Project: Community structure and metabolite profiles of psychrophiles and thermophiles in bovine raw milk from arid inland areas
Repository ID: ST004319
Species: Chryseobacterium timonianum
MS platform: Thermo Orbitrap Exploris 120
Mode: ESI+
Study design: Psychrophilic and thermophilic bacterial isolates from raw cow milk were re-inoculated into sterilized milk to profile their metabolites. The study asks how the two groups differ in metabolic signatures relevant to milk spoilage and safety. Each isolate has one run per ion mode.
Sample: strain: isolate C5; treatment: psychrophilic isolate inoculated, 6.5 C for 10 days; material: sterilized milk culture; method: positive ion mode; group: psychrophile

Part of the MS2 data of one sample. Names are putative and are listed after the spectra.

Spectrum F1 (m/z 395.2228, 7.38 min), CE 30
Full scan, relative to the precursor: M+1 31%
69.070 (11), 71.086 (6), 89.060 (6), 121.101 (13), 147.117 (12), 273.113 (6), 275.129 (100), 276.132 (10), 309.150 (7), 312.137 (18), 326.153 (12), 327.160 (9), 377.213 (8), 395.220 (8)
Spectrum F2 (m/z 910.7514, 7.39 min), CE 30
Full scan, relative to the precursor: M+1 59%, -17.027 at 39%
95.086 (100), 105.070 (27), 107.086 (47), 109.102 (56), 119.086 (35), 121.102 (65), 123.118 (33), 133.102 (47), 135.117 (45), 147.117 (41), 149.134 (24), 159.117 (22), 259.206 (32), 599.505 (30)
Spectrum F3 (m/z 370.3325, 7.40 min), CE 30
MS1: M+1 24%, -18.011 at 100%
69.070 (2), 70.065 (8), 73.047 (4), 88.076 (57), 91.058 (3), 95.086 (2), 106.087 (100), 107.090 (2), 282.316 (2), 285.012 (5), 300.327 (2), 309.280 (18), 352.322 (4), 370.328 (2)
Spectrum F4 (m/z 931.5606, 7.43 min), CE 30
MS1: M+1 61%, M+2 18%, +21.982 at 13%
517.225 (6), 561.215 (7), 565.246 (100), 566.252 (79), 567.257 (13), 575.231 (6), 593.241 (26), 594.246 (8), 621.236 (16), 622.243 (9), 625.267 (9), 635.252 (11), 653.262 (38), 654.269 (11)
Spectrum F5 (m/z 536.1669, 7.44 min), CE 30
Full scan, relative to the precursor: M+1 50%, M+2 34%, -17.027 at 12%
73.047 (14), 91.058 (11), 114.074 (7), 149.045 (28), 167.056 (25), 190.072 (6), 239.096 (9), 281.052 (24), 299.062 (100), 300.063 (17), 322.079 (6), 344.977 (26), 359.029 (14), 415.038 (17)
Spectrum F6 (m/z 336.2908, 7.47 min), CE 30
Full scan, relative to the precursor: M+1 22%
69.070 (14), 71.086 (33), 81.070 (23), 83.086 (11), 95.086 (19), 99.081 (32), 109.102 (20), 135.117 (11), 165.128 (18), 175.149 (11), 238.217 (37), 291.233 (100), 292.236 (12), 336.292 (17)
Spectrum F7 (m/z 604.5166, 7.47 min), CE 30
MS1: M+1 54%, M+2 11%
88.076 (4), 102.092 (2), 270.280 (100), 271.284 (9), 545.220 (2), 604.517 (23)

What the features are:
F1 (395.2228): Best ion formula, uncertain: C25H31O4+.
Annotated peaks: 69.070 C5H9+ | 71.086 C5H11+ | 121.101 C9H13+ | 147.117 C11H15+ | 273.113 C16H17O4+ | 275.129 C16H19O4+ | 309.150 C20H21O3+ (C5H10O lost) | 312.137 C19H20O4+• | 327.160 C20H23O4+ (C5H8 lost) | 377.213 C25H29O3+ (H2O lost) | 395.220 C25H31O4+ precursor
F2 (910.7514): Best ion formula, uncertain: C57H100NO7+.
Annotated peaks: 95.086 C7H11+ | 105.070 C8H9+ | 107.086 C8H11+ | 109.102 C8H13+ | 119.086 C9H11+ | 121.102 C9H13+ | 123.118 C9H15+ | 133.102 C10H13+ | 135.117 C10H15+ | 147.117 C11H15+ | 149.134 C11H17+ | 159.117 C12H15+ | 259.206 C18H27O+ | 599.505 C39H67O4+
F3 (370.3325): Level 3: C22H43NO3 | [M+H]+ | FA 18:1 amide of diethanolamine or isomer. Belongs to N-acyl amide.
Annotated peaks: 70.065 C4H8N+ | 88.076 C4H10NO+ | 106.087 C4H12NO2+ | 309.280 C20H37O2+ (C2H7NO lost) | 352.322 C22H42NO2+ (H2O lost) | 370.328 C22H44NO3+ precursor
F4 (931.5606): Unknown.
F5 (536.1669): Unassigned.
F6 (336.2908): Ion C21H38NO2+, likely [M+H]+ of C21H37NO2; structure open.
Annotated peaks: 69.070 C5H9+ | 71.086 C5H11+ | 81.070 C6H9+ | 83.086 C6H11+ | 95.086 C7H11+ | 99.081 C6H11O+ | 109.102 C8H13+ | 135.117 C10H15+ | 165.128 C11H17O+ | 175.149 C13H19+ | 238.217 C15H28NO+ (C6H10O lost) | 291.233 C19H31O2+ (C2H7N lost) | 336.292 C21H38NO2+ precursor
F7 (604.5166): Level 4: C34H70NO7+.
Annotated peaks: 270.280 C17H36NO+ | 604.517 C34H70NO7+ precursor
